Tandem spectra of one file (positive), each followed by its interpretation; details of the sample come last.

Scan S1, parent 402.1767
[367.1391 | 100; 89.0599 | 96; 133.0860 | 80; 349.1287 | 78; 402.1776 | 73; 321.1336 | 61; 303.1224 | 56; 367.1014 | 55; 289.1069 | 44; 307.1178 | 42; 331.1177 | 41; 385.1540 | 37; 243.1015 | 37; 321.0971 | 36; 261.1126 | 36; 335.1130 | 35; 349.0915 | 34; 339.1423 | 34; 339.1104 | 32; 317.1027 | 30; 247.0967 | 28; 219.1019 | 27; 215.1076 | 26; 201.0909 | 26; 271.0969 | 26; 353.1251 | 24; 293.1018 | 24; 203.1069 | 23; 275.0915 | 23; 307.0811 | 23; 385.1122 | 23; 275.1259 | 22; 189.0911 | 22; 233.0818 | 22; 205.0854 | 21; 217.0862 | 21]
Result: Ion C18H28NO9+, likely [M+NH4]+ of C18H24O9; structure open. RT = 4.0 min.
Peak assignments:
- m/z 89.0599 C4H9O2+
- m/z 133.0860 C6H13O3+
- m/z 189.0911 C12H13O2+
- m/z 201.0909 C13H13O2+
- m/z 203.1069 C13H15O2+ (C5H13NO7 lost)
- m/z 205.0854 C12H13O3+ (C6H15NO6 lost)
- m/z 215.1076 C14H15O2+ (C4H13NO7 lost)
- m/z 217.0862 C13H13O3+ (C5H15NO6 lost)
- m/z 219.1019 C13H15O3+ (C5H13NO6 lost)
- m/z 243.1015 C15H15O3+ (C3H13NO6 lost)
- m/z 261.1126 C15H17O4+ (C3H11NO5 lost)
- m/z 271.0969 C16H15O4+ (C2H13NO5 lost)
- m/z 275.0915 C15H15O5+ (C3H13NO4 lost)
- m/z 289.1069 C16H17O5+ (C2H11NO4 lost)
- m/z 293.1018 C15H17O6+ (C3H11NO3 lost)
- m/z 303.1224 C17H19O5+ (CH9NO4 lost)
- m/z 307.0811 C15H15O7+ (C3H13NO2 lost)
- m/z 307.1178 C16H19O6+ (C2H9NO3 lost)
- m/z 317.1027 C17H17O6+ (CH11NO3 lost)
- m/z 321.0971 C16H17O7+ (C2H11NO2 lost)
- m/z 321.1336 C17H21O6+ (CH7NO3 lost)
- m/z 331.1177 C18H19O6+ (H9NO3 lost)
- m/z 335.1130 C17H19O7+ (CH9NO2 lost)
- m/z 349.1287 C18H21O7+ (2 H2O + NH3 lost)
- m/z 367.1391 C18H23O8+ (H2O + NH3 lost)
- m/z 402.1776 precursor

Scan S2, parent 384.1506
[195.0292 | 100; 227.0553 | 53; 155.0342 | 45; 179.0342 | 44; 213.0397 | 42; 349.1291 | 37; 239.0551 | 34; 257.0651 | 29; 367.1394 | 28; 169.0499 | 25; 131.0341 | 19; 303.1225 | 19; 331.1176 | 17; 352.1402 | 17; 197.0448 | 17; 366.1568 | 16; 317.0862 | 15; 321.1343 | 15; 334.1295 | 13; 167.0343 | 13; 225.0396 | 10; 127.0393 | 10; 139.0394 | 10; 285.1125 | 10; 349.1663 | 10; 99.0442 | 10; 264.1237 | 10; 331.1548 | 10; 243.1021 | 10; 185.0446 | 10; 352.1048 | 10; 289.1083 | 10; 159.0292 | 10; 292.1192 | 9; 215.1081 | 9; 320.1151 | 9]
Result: Ion C14H26NO11+, likely [M+NH4]+ of C14H22O11; structure open. RT = 4.2 min.
Peak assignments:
- m/z 99.0442 C5H7O2+
- m/z 127.0393 C6H7O3+
- m/z 131.0341 C5H7O4+
- m/z 139.0394 C7H7O3+
- m/z 155.0342 C7H7O4+
- m/z 159.0292 C6H7O5+
- m/z 167.0343 C8H7O4+
- m/z 169.0499 C8H9O4+
- m/z 179.0342 C9H7O4+
- m/z 185.0446 C8H9O5+ (C6H17NO6 lost)
- m/z 195.0292 C9H7O5+ (C5H19NO6 lost)
- m/z 197.0448 C9H9O5+ (C5H17NO6 lost)
- m/z 239.0551 C11H11O6+ (C3H15NO5 lost)
- m/z 257.0651 C11H13O7+ (C3H13NO4 lost)
- m/z 317.0862 C13H17O9+ (CH9NO2 lost)

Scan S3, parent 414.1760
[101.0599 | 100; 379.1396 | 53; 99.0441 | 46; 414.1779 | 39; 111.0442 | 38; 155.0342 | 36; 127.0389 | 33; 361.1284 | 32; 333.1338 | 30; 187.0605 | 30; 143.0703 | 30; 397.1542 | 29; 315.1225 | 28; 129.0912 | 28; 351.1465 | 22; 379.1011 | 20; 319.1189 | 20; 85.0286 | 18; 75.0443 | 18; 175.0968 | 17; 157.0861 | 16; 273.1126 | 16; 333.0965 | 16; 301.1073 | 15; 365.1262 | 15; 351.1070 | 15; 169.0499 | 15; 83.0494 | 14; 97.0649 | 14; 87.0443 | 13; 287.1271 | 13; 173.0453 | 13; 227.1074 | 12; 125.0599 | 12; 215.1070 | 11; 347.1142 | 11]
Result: Ion C19H28NO9+, likely [M+NH4]+ of C19H24O9; structure open. RT = 3.9 min.
Peak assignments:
- m/z 75.0443 C3H7O2+
- m/z 83.0494 C5H7O+
- m/z 85.0286 C4H5O2+
- m/z 87.0443 C4H7O2+
- m/z 97.0649 C6H9O+
- m/z 99.0441 C5H7O2+
- m/z 101.0599 C5H9O2+
- m/z 111.0442 C6H7O2+
- m/z 125.0599 C7H9O2+
- m/z 127.0389 C6H7O3+
- m/z 129.0912 C7H13O2+
- m/z 143.0703 C7H11O3+
- m/z 155.0342 C7H7O4+
- m/z 157.0861 C8H13O3+
- m/z 169.0499 C8H9O4+
- m/z 173.0453 C7H9O5+
- m/z 175.0968 C8H15O4+
- m/z 187.0605 C8H11O5+
- m/z 215.1070 C14H15O2+ (C5H13NO7 lost)
- m/z 227.1074 C15H15O2+ (C4H13NO7 lost)
- m/z 273.1126 C16H17O4+ (C3H11NO5 lost)
- m/z 287.1271 C17H19O4+ (C2H9NO5 lost)
- m/z 301.1073 C17H17O5+ (C2H11NO4 lost)
- m/z 315.1225 C18H19O5+ (CH9NO4 lost)
- m/z 319.1189 C17H19O6+ (C2H9NO3 lost)
- m/z 333.0965 C17H17O7+ (C2H11NO2 lost)
- m/z 333.1338 C18H21O6+ (CH7NO3 lost)
- m/z 347.1142 C18H19O7+ (CH9NO2 lost)
- m/z 351.1070 C17H19O8+ (C2H9NO lost)
- m/z 361.1284 C19H21O7+ (2 H2O + NH3 lost)
- m/z 379.1396 C19H23O8+ (H2O + NH3 lost)
- m/z 414.1779 precursor

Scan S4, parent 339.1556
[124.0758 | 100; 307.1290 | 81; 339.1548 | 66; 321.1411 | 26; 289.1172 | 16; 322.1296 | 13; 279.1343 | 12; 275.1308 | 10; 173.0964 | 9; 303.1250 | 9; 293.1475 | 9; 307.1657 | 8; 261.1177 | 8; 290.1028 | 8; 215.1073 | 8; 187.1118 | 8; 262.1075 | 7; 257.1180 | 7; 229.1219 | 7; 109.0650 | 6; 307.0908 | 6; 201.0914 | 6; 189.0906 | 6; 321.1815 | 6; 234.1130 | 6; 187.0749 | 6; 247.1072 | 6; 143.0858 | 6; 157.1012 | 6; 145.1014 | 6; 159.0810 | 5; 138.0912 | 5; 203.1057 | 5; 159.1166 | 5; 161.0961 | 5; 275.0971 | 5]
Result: Formula only (level 4): C16H22N2O6, [M+H]+. RT = 4.0 min.
Peak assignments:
- m/z 109.0650 C7H9O+
- m/z 124.0758 C7H10NO+
- m/z 138.0912 C8H12NO+
- m/z 143.0858 C11H11+ (C5H12N2O6 lost)
- m/z 145.1014 C11H13+ (C5H10N2O6 lost)
- m/z 157.1012 C12H13+ (C4H10N2O6 lost)
- m/z 159.0810 C11H11O+ (C5H12N2O5 lost)
- m/z 159.1166 C12H15+ (C4H8N2O6 lost)
- m/z 161.0961 C11H13O+ (C5H10N2O5 lost)
- m/z 173.0964 C12H13O+ (C4H10N2O5 lost)
- m/z 187.0749 C12H11O2+ (C4H12N2O4 lost)
- m/z 187.1118 C13H15O+ (C3H8N2O5 lost)
- m/z 189.0906 C12H13O2+ (C4H10N2O4 lost)
- m/z 201.0914 C13H13O2+ (C3H10N2O4 lost)
- m/z 215.1073 C14H15O2+ (C2H8N2O4 lost)
- m/z 229.1219 C15H17O2+ (CH6N2O4 lost)
- m/z 234.1130 C13H16NO3+ (C3H7NO3 lost)
- m/z 247.1072 C13H15N2O3+ (C3H8O3 lost)
- m/z 262.1075 C14H16NO4+ (C2H7NO2 lost)
- m/z 279.1343 C14H19N2O4+ (C2H4O2 lost)
- m/z 290.1028 C15H16NO5+ (CH7NO lost)
- m/z 307.1290 C15H19N2O5+ (CH4O lost)
- m/z 322.1296 C16H20NO6+ (NH3 lost)
- m/z 339.1548 precursor

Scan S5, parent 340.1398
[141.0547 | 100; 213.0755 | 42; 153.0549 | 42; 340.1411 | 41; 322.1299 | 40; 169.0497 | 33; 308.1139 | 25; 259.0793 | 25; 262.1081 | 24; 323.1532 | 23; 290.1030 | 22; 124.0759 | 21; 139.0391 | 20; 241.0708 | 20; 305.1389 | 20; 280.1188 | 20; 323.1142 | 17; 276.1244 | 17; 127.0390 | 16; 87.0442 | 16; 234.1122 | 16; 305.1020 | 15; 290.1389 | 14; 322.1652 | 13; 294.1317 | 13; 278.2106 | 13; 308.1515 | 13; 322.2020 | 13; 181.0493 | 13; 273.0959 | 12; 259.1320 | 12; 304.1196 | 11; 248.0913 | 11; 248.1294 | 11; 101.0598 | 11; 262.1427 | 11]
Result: Composition C16H22NO7+; not identified further. RT = 4.0 min.
Peak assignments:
- m/z 87.0442 C4H7O2+
- m/z 101.0598 C5H9O2+
- m/z 124.0759 C7H10NO+
- m/z 127.0390 C6H7O3+
- m/z 139.0391 C7H7O3+
- m/z 141.0547 C7H9O3+ (C9H13NO4 lost)
- m/z 153.0549 C8H9O3+ (C8H13NO4 lost)
- m/z 169.0497 C8H9O4+ (C8H13NO3 lost)
- m/z 181.0493 C9H9O4+ (C7H13NO3 lost)
- m/z 213.0755 C10H13O5+ (C6H9NO2 lost)
- m/z 234.1122 C13H16NO3+ (C3H6O4 lost)
- m/z 241.0708 C11H13O6+ (C5H9NO lost)
- m/z 248.0913 C13H14NO4+ (C3H8O3 lost)
- m/z 262.1081 C14H16NO4+ (C2H6O3 lost)
- m/z 280.1188 C14H18NO5+ (C2H4O2 lost)
- m/z 290.1030 C15H16NO5+ (CH6O2 lost)
- m/z 305.1020 C16H17O6+ (H2O + NH3 lost)
- m/z 308.1139 C15H18NO6+ (CH4O lost)
- m/z 322.1299 C16H20NO6+ (H2O lost)
- m/z 340.1411 precursor

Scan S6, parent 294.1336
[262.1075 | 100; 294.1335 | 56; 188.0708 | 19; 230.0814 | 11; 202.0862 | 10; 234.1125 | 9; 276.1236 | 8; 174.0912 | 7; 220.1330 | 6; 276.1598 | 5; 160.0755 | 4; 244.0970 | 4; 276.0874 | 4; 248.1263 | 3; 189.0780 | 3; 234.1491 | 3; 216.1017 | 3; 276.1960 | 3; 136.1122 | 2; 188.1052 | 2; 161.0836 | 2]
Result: Ion C15H20NO5+, likely [M+H]+ of C15H19NO5; structure open. RT = 4.0 min.
Peak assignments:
- m/z 160.0755 C10H10NO+ (C5H10O4 lost)
- m/z 174.0912 C11H12NO+ (C4H8O4 lost)
- m/z 188.0708 C11H10NO2+ (C4H10O3 lost)
- m/z 202.0862 C12H12NO2+ (C3H8O3 lost)
- m/z 220.1330 C13H18NO2+ (C2H2O3 lost)
- m/z 230.0814 C13H12NO3+ (C2H8O2 lost)
- m/z 234.1125 C13H16NO3+ (C2H4O2 lost)
- m/z 262.1075 C14H16NO4+ (CH4O lost)
- m/z 276.1236 C15H18NO4+ (H2O lost)
- m/z 294.1335 precursor

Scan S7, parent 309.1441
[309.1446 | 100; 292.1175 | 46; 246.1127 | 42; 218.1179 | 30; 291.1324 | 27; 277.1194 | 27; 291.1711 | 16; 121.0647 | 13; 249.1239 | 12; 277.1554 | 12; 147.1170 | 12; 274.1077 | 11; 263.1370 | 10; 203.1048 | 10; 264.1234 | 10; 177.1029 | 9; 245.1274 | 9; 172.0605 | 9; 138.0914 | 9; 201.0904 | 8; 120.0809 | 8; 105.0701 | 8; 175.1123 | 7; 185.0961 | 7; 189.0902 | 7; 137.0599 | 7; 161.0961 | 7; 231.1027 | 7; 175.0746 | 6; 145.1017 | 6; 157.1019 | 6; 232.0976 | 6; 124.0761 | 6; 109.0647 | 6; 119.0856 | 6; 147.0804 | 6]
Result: Composition C15H21N2O5+; not identified further. RT = 3.8 min.
Peak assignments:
- m/z 105.0701 C8H9+
- m/z 109.0647 C7H9O+
- m/z 119.0856 C9H11+ (C6H10N2O5 lost)
- m/z 120.0809 C8H10N+ (C7H11NO5 lost)
- m/z 121.0647 C8H9O+ (C7H12N2O4 lost)
- m/z 124.0761 C7H10NO+ (C8H11NO4 lost)
- m/z 137.0599 C8H9O2+ (C7H12N2O3 lost)
- m/z 138.0914 C8H12NO+ (C7H9NO4 lost)
- m/z 145.1017 C11H13+ (C4H8N2O5 lost)
- m/z 147.0804 C10H11O+ (C5H10N2O4 lost)
- m/z 147.1170 C11H15+ (C4H6N2O5 lost)
- m/z 157.1019 C12H13+ (C3H8N2O5 lost)
- m/z 161.0961 C11H13O+ (C4H8N2O4 lost)
- m/z 172.0605 C7H10NO4+ (C8H11NO lost)
- m/z 175.0746 C11H11O2+ (C4H10N2O3 lost)
- m/z 175.1123 C12H15O+ (C3H6N2O4 lost)
- m/z 177.1029 C10H13N2O+ (C5H8O4 lost)
- m/z 185.0961 C13H13O+ (C2H8N2O4 lost)
- m/z 189.0902 C12H13O2+ (C3H8N2O3 lost)
- m/z 201.0904 C13H13O2+ (C2H8N2O3 lost)
- m/z 218.1179 C13H16NO2+ (C2H5NO3 lost)
- m/z 231.1027 C14H15O3+ (CH6N2O2 lost)
- m/z 232.0976 C13H14NO3+ (C2H7NO2 lost)
- m/z 246.1127 C14H16NO3+ (CH5NO2 lost)
- m/z 249.1239 C13H17N2O3+ (C2H4O2 lost)
- m/z 264.1234 C14H18NO4+ (CH3NO lost)
- m/z 274.1077 C15H16NO4+ (H2O + NH3 lost)
- m/z 277.1194 C14H17N2O4+ (CH4O lost)
- m/z 292.1175 C15H18NO5+ (NH3 lost)
- m/z 309.1446 precursor

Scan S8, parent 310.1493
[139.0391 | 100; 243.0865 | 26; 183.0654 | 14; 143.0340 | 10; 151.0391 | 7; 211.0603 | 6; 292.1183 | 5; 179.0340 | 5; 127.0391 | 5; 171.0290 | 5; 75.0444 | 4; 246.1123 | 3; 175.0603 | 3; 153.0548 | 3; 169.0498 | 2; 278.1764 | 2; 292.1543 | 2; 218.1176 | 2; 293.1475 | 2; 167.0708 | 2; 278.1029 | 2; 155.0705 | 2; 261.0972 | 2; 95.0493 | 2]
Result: Ion C12H24NO8+, likely [M+NH4]+ of C12H20O8; structure open. RT = 3.9 min.
Peak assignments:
- m/z 127.0391 C6H7O3+ (C6H17NO5 lost)
- m/z 139.0391 C7H7O3+ (C5H17NO5 lost)
- m/z 143.0340 C6H7O4+ (C6H17NO4 lost)
- m/z 151.0391 C8H7O3+ (C4H17NO5 lost)
- m/z 179.0340 C9H7O4+ (C3H17NO4 lost)
- m/z 183.0654 C9H11O4+ (C3H13NO4 lost)
- m/z 211.0603 C10H11O5+ (C2H13NO3 lost)
- m/z 243.0865 C11H15O6+ (CH9NO2 lost)

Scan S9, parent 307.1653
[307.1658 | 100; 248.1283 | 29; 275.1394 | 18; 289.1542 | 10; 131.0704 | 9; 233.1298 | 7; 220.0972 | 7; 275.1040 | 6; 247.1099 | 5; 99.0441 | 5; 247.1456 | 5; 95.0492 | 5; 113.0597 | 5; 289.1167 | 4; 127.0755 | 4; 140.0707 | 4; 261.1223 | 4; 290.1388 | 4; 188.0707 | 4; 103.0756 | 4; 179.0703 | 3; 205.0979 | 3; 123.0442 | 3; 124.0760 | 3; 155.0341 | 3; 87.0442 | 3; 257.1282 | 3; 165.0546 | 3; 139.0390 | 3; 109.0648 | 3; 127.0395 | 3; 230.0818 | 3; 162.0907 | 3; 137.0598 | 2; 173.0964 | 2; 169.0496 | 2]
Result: Composition C16H23N2O4+; not identified further. RT = 3.9 min.
Peak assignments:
- m/z 87.0442 C4H7O2+
- m/z 95.0492 C6H7O+
- m/z 99.0441 C5H7O2+
- m/z 103.0756 C5H11O2+
- m/z 109.0648 C7H9O+ (C9H14N2O3 lost)
- m/z 113.0597 C6H9O2+ (C10H14N2O2 lost)
- m/z 123.0442 C7H7O2+ (C9H16N2O2 lost)
- m/z 124.0760 C7H10NO+ (C9H13NO3 lost)
- m/z 127.0395 C6H7O3+ (C10H16N2O lost)
- m/z 127.0755 C7H11O2+ (C9H12N2O2 lost)
- m/z 131.0704 C6H11O3+ (C10H12N2O lost)
- m/z 137.0598 C8H9O2+ (C8H14N2O2 lost)
- m/z 139.0390 C7H7O3+ (C9H16N2O lost)
- m/z 140.0707 C7H10NO2+ (C9H13NO2 lost)
- m/z 155.0341 C7H7O4+ (C9H16N2 lost)
- m/z 162.0907 C10H12NO+ (C6H11NO3 lost)
- m/z 165.0546 C9H9O3+ (C7H14N2O lost)
- m/z 169.0496 C8H9O4+ (C8H14N2 lost)
- m/z 173.0964 C12H13O+ (C4H10N2O3 lost)
- m/z 179.0703 C10H11O3+ (C6H12N2O lost)
- m/z 188.0707 C11H10NO2+ (C5H13NO2 lost)
- m/z 205.0979 C11H13N2O2+ (C5H10O2 lost)
- m/z 220.0972 C12H14NO3+ (C4H9NO lost)
- m/z 230.0818 C13H12NO3+ (C3H11NO lost)
- m/z 248.1283 C14H18NO3+ (C2H5NO lost)
- m/z 257.1282 C15H17N2O2+ (CH6O2 lost)
- m/z 275.1394 C15H19N2O3+ (CH4O lost)
- m/z 289.1542 C16H21N2O3+ (H2O lost)
- m/z 290.1388 C16H20NO4+ (NH3 lost)
- m/z 307.1658 precursor

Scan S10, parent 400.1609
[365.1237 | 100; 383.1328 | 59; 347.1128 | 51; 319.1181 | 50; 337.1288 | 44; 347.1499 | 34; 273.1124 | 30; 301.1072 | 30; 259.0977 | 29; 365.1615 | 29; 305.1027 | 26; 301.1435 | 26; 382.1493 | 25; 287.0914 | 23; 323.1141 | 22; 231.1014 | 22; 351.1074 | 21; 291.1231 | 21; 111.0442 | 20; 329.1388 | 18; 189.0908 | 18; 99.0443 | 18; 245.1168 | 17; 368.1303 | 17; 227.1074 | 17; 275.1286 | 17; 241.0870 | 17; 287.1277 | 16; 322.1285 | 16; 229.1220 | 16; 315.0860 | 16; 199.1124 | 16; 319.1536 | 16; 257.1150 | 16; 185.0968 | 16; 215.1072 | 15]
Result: Composition C18H26NO9+; not identified further. RT = 3.9 min.
Peak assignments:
- m/z 99.0443 C5H7O2+
- m/z 111.0442 C6H7O2+
- m/z 185.0968 C13H13O+
- m/z 189.0908 C12H13O2+
- m/z 199.1124 C14H15O+
- m/z 215.1072 C14H15O2+ (C4H11NO7 lost)
- m/z 227.1074 C15H15O2+ (C3H11NO7 lost)
- m/z 229.1220 C15H17O2+ (C3H9NO7 lost)
- m/z 231.1014 C14H15O3+ (C4H11NO6 lost)
- m/z 241.0870 C15H13O3+ (C3H13NO6 lost)
- m/z 245.1168 C15H17O3+ (C3H9NO6 lost)
- m/z 259.0977 C15H15O4+ (C3H11NO5 lost)
- m/z 273.1124 C16H17O4+ (C2H9NO5 lost)
- m/z 275.1286 C16H19O4+ (C2H7NO5 lost)
- m/z 287.0914 C16H15O5+ (C2H11NO4 lost)
- m/z 287.1277 C17H19O4+ (CH7NO5 lost)
- m/z 291.1231 C16H19O5+ (C2H7NO4 lost)
- m/z 301.1072 C17H17O5+ (CH9NO4 lost)
- m/z 305.1027 C16H17O6+ (C2H9NO3 lost)
- m/z 315.0860 C17H15O6+ (CH11NO3 lost)
- m/z 319.1181 C17H19O6+ (CH7NO3 lost)
- m/z 322.1285 C16H20NO6+ (C2H6O3 lost)
- m/z 323.1141 C16H19O7+ (C2H7NO2 lost)
- m/z 337.1288 C17H21O7+ (CH5NO2 lost)
- m/z 347.1128 C18H19O7+ (2 H2O + NH3 lost)
- m/z 351.1074 C17H19O8+ (CH7NO lost)
- m/z 365.1237 C18H21O8+ (H2O + NH3 lost)
- m/z 382.1493 C18H24NO8+ (H2O lost)
- m/z 383.1328 C18H23O9+ (NH3 lost)

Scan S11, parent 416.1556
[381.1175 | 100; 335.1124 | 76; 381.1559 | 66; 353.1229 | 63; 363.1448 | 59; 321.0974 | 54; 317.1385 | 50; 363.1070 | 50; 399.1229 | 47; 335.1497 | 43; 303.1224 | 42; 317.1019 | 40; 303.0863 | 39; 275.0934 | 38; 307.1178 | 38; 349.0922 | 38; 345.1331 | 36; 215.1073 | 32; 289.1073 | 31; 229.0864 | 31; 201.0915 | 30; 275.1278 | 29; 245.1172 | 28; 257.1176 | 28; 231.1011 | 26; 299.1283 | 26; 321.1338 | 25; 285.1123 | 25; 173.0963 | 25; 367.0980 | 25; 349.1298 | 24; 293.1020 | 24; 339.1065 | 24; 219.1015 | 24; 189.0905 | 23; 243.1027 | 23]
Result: Ion C18H26NO10+, likely [M+NH4]+ of C18H22O10; structure open. RT = 4.1 min.
Peak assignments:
- m/z 173.0963 C12H13O+
- m/z 189.0905 C12H13O2+
- m/z 201.0915 C13H13O2+
- m/z 215.1073 C14H15O2+
- m/z 219.1015 C13H15O3+ (C5H11NO7 lost)
- m/z 231.1011 C14H15O3+ (C4H11NO7 lost)
- m/z 243.1027 C15H15O3+ (C3H11NO7 lost)
- m/z 245.1172 C15H17O3+ (C3H9NO7 lost)
- m/z 257.1176 C16H17O3+ (C2H9NO7 lost)
- m/z 275.1278 C16H19O4+ (C2H7NO6 lost)
- m/z 285.1123 C17H17O4+ (CH9NO6 lost)
- m/z 289.1073 C16H17O5+ (C2H9NO5 lost)
- m/z 293.1020 C15H17O6+ (C3H9NO4 lost)
- m/z 303.0863 C16H15O6+ (C2H11NO4 lost)
- m/z 303.1224 C17H19O5+ (CH7NO5 lost)
- m/z 307.1178 C16H19O6+ (C2H7NO4 lost)
- m/z 317.1019 C17H17O6+ (CH9NO4 lost)
- m/z 321.0974 C16H17O7+ (C2H9NO3 lost)
- m/z 321.1338 C17H21O6+ (CH5NO4 lost)
- m/z 335.1124 C17H19O7+ (CH7NO3 lost)
- m/z 339.1065 C16H19O8+ (C2H7NO2 lost)
- m/z 349.0922 C17H17O8+ (CH9NO2 lost)
- m/z 353.1229 C17H21O8+ (CH5NO2 lost)
- m/z 363.1070 C18H19O8+ (2 H2O + NH3 lost)
- m/z 381.1175 C18H21O9+ (H2O + NH3 lost)

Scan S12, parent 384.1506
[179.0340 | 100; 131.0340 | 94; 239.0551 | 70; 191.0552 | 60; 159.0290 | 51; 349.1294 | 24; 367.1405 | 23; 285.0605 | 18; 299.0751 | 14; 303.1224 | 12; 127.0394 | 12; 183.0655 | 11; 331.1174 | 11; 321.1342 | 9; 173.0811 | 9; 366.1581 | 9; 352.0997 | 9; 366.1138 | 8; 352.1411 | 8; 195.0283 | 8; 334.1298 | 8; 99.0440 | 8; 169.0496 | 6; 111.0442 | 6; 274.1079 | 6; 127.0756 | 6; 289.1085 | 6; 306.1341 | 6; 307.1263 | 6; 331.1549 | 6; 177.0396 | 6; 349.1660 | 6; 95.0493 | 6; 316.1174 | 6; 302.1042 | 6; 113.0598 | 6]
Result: Ion C14H26NO11+, likely [M+NH4]+ of C14H22O11; structure open. RT = 4.0 min.
Peak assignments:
- m/z 95.0493 C6H7O+
- m/z 99.0440 C5H7O2+
- m/z 111.0442 C6H7O2+
- m/z 113.0598 C6H9O2+
- m/z 127.0394 C6H7O3+
- m/z 127.0756 C7H11O2+
- m/z 131.0340 C5H7O4+
- m/z 159.0290 C6H7O5+
- m/z 169.0496 C8H9O4+
- m/z 173.0811 C8H13O4+
- m/z 177.0396 C6H9O6+
- m/z 179.0340 C9H7O4+
- m/z 183.0655 C9H11O4+
- m/z 191.0552 C7H11O6+ (C7H15NO5 lost)
- m/z 195.0283 C9H7O5+ (C5H19NO6 lost)
- m/z 239.0551 C11H11O6+ (C3H15NO5 lost)
- m/z 285.0605 C12H13O8+ (C2H13NO3 lost)

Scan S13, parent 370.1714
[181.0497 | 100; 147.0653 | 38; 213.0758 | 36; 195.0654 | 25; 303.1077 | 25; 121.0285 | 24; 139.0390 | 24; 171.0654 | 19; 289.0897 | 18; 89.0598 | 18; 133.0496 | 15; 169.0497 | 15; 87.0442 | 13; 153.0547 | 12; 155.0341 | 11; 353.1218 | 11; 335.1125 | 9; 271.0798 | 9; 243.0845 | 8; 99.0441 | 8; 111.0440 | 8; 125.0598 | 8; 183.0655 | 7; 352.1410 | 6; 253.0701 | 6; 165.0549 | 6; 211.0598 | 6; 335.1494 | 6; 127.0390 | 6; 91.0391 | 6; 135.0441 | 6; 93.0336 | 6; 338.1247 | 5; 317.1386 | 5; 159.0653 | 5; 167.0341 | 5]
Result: Ion C14H28NO10+, likely [M+NH4]+ of C14H24O10; structure open. RT = 4.0 min.
Peak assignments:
- m/z 87.0442 C4H7O2+
- m/z 89.0598 C4H9O2+
- m/z 91.0391 C3H7O3+
- m/z 93.0336 C6H5O+
- m/z 99.0441 C5H7O2+
- m/z 111.0440 C6H7O2+
- m/z 121.0285 C7H5O2+
- m/z 125.0598 C7H9O2+
- m/z 127.0390 C6H7O3+
- m/z 133.0496 C5H9O4+
- m/z 135.0441 C8H7O2+
- m/z 139.0390 C7H7O3+
- m/z 147.0653 C6H11O4+
- m/z 153.0547 C8H9O3+
- m/z 155.0341 C7H7O4+
- m/z 159.0653 C7H11O4+
- m/z 165.0549 C9H9O3+
- m/z 167.0341 C8H7O4+
- m/z 169.0497 C8H9O4+
- m/z 171.0654 C8H11O4+ (C6H17NO6 lost)
- m/z 181.0497 C9H9O4+ (C5H19NO6 lost)
- m/z 183.0655 C9H11O4+ (C5H17NO6 lost)
- m/z 195.0654 C10H11O4+ (C4H17NO6 lost)
- m/z 253.0701 C12H13O6+ (C2H15NO4 lost)
- m/z 303.1077 C13H19O8+ (CH9NO2 lost)

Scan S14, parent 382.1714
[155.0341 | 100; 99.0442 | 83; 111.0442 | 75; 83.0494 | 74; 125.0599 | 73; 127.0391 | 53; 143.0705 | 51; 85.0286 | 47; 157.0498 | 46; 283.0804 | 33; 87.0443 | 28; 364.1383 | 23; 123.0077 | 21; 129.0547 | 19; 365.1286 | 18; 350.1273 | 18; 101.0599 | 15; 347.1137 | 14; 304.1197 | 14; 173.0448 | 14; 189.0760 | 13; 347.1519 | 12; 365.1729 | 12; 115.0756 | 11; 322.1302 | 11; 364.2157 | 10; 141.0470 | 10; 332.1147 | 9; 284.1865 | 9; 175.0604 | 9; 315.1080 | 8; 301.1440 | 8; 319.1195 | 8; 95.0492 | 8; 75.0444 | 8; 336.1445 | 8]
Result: Ion C15H28NO10+, likely [M+NH4]+ of C15H24O10; structure open. RT = 3.9 min.
Peak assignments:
- m/z 75.0444 C3H7O2+
- m/z 83.0494 C5H7O+
- m/z 85.0286 C4H5O2+
- m/z 87.0443 C4H7O2+
- m/z 95.0492 C6H7O+
- m/z 99.0442 C5H7O2+
- m/z 101.0599 C5H9O2+
- m/z 111.0442 C6H7O2+
- m/z 115.0756 C6H11O2+
- m/z 125.0599 C7H9O2+
- m/z 127.0391 C6H7O3+
- m/z 129.0547 C6H9O3+
- m/z 143.0705 C7H11O3+
- m/z 155.0341 C7H7O4+
- m/z 157.0498 C7H9O4+
- m/z 173.0448 C7H9O5+
- m/z 175.0604 C7H11O5+
- m/z 189.0760 C8H13O5+ (C7H15NO5 lost)
- m/z 283.0804 C13H15O7+ (C2H13NO3 lost)
- m/z 315.1080 C14H19O8+ (CH9NO2 lost)

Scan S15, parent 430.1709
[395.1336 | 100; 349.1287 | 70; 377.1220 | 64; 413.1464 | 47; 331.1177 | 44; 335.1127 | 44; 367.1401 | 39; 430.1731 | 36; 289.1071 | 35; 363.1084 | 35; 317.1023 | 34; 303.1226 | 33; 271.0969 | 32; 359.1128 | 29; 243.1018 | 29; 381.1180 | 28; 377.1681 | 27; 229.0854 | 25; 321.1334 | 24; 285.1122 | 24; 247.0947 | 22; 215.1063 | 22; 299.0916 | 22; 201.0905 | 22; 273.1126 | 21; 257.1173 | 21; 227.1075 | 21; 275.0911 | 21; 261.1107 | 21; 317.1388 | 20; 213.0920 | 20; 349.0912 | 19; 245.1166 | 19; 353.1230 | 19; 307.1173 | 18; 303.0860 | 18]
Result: Composition C19H28NO10+; not identified further. RT = 4.0 min.
Peak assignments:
- m/z 201.0905 C13H13O2+
- m/z 213.0920 C14H13O2+
- m/z 215.1063 C14H15O2+
- m/z 227.1075 C15H15O2+
- m/z 229.0854 C14H13O3+
- m/z 245.1166 C15H17O3+ (C4H11NO7 lost)
- m/z 257.1173 C16H17O3+ (C3H11NO7 lost)
- m/z 271.0969 C16H15O4+ (C3H13NO6 lost)
- m/z 273.1126 C16H17O4+ (C3H11NO6 lost)
- m/z 285.1122 C17H17O4+ (C2H11NO6 lost)
- m/z 289.1071 C16H17O5+ (C3H11NO5 lost)
- m/z 299.0916 C17H15O5+ (C2H13NO5 lost)
- m/z 303.0860 C16H15O6+ (C3H13NO4 lost)
- m/z 303.1226 C17H19O5+ (C2H9NO5 lost)
- m/z 307.1173 C16H19O6+ (C3H9NO4 lost)
- m/z 317.1023 C17H17O6+ (C2H11NO4 lost)
- m/z 317.1388 C18H21O5+ (CH7NO5 lost)
- m/z 321.1334 C17H21O6+ (C2H7NO4 lost)
- m/z 331.1177 C18H19O6+ (CH9NO4 lost)
- m/z 335.1127 C17H19O7+ (C2H9NO3 lost)
- m/z 349.0912 C17H17O8+ (C2H11NO2 lost)
- m/z 349.1287 C18H21O7+ (CH7NO3 lost)
- m/z 353.1230 C17H21O8+ (C2H7NO2 lost)
- m/z 359.1128 C19H19O7+ (H9NO3 lost)
- m/z 363.1084 C18H19O8+ (CH9NO2 lost)
- m/z 367.1401 C18H23O8+ (CH5NO2 lost)
- m/z 377.1220 C19H21O8+ (2 H2O + NH3 lost)
- m/z 377.1681 C16H27NO9+•
- m/z 381.1180 C18H21O9+ (CH7NO lost)
- m/z 395.1336 C19H23O9+ (H2O + NH3 lost)
- m/z 430.1731 precursor

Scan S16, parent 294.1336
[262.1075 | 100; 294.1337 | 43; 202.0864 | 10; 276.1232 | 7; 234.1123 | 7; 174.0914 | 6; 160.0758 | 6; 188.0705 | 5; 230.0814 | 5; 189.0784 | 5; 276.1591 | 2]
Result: Composition C15H20NO5+; not identified further. RT = 3.9 min.
Peak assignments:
- m/z 160.0758 C10H10NO+ (C5H10O4 lost)
- m/z 174.0914 C11H12NO+ (C4H8O4 lost)
- m/z 188.0705 C11H10NO2+ (C4H10O3 lost)
- m/z 202.0864 C12H12NO2+ (C3H8O3 lost)
- m/z 230.0814 C13H12NO3+ (C2H8O2 lost)
- m/z 234.1123 C13H16NO3+ (C2H4O2 lost)
- m/z 262.1075 C14H16NO4+ (CH4O lost)
- m/z 276.1232 C15H18NO4+ (H2O lost)
- m/z 294.1337 precursor

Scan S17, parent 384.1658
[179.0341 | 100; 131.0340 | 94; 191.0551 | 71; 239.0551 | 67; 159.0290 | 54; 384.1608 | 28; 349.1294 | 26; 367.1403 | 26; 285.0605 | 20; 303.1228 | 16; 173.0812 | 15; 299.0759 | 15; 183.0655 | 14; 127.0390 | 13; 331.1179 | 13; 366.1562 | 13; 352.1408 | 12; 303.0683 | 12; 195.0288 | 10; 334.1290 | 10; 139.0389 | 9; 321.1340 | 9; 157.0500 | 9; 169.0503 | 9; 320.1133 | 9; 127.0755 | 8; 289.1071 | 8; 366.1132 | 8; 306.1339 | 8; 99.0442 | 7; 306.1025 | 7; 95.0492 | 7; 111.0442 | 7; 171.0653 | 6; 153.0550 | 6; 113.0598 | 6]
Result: Composition C18H26NO8+; not identified further. RT = 4.0 min.
Peak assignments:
- m/z 95.0492 C6H7O+
- m/z 99.0442 C5H7O2+
- m/z 111.0442 C6H7O2+
- m/z 113.0598 C6H9O2+
- m/z 127.0390 C6H7O3+
- m/z 127.0755 C7H11O2+
- m/z 131.0340 C5H7O4+
- m/z 139.0389 C7H7O3+
- m/z 153.0550 C8H9O3+
- m/z 157.0500 C7H9O4+
- m/z 159.0290 C6H7O5+
- m/z 169.0503 C8H9O4+
- m/z 171.0653 C8H11O4+
- m/z 173.0812 C8H13O4+
- m/z 179.0341 C9H7O4+
- m/z 183.0655 C9H11O4+
- m/z 191.0551 C7H11O6+ (C11H15NO2 lost)
- m/z 195.0288 C9H7O5+ (C9H19NO3 lost)
- m/z 239.0551 C11H11O6+ (C7H15NO2 lost)
- m/z 285.0605 C12H13O8+ (C6H13N lost)
- m/z 289.1071 C16H17O5+ (C2H9NO3 lost)
- m/z 299.0759 C13H15O8+ (C5H11N lost)
- m/z 303.1228 C17H19O5+ (CH7NO3 lost)
- m/z 306.1339 C16H20NO5+ (C2H6O3 lost)
- m/z 320.1133 C16H18NO6+ (C2H8O2 lost)
- m/z 321.1340 C17H21O6+ (CH5NO2 lost)
- m/z 331.1179 C18H19O6+ (2 H2O + NH3 lost)
- m/z 334.1290 C17H20NO6+ (CH6O2 lost)
- m/z 349.1294 C18H21O7+ (H2O + NH3 lost)
- m/z 352.1408 C17H22NO7+ (CH4O lost)
- m/z 366.1562 C18H24NO7+ (H2O lost)
- m/z 367.1403 C18H23O8+ (NH3 lost)

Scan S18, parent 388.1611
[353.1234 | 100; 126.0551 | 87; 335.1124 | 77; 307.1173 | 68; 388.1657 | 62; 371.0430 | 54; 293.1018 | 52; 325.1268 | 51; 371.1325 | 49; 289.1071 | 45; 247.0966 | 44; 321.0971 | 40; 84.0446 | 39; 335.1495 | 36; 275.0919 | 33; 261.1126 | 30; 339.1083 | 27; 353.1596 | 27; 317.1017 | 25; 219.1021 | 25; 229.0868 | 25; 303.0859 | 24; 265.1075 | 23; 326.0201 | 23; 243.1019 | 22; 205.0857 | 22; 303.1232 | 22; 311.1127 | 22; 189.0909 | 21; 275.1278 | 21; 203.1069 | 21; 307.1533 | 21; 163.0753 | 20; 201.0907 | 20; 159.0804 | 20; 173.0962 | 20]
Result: Composition C17H26NO9+; not identified further. RT = 4.0 min.
Peak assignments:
- m/z 159.0804 C11H11O+
- m/z 163.0753 C10H11O2+
- m/z 173.0962 C12H13O+
- m/z 189.0909 C12H13O2+ (C5H13NO7 lost)
- m/z 201.0907 C13H13O2+ (C4H13NO7 lost)
- m/z 203.1069 C13H15O2+ (C4H11NO7 lost)
- m/z 205.0857 C12H13O3+ (C5H13NO6 lost)
- m/z 219.1021 C13H15O3+ (C4H11NO6 lost)
- m/z 229.0868 C14H13O3+ (C3H13NO6 lost)
- m/z 243.1019 C15H15O3+ (C2H11NO6 lost)
- m/z 247.0966 C14H15O4+ (C3H11NO5 lost)
- m/z 261.1126 C15H17O4+ (C2H9NO5 lost)
- m/z 265.1075 C14H17O5+ (C3H9NO4 lost)
- m/z 275.0919 C15H15O5+ (C2H11NO4 lost)
- m/z 275.1278 C16H19O4+ (CH7NO5 lost)
- m/z 289.1071 C16H17O5+ (CH9NO4 lost)
- m/z 293.1018 C15H17O6+ (C2H9NO3 lost)
- m/z 303.0859 C16H15O6+ (CH11NO3 lost)
- m/z 307.1173 C16H19O6+ (CH7NO3 lost)
- m/z 311.1127 C15H19O7+ (C2H7NO2 lost)
- m/z 317.1017 C17H17O6+ (H9NO3 lost)
- m/z 321.0971 C16H17O7+ (CH9NO2 lost)
- m/z 335.1124 C17H19O7+ (2 H2O + NH3 lost)
- m/z 339.1083 C16H19O8+ (CH7NO lost)
- m/z 353.1234 C17H21O8+ (H2O + NH3 lost)

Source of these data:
Study organism: Coral reef
Sample metadata: setting: coral reef, Mo'orea (mesocosm incubation); material: seawater exudate (dissolved organic matter)
Dataset: IIN - Coral Reef Metabolites Moorea
Repository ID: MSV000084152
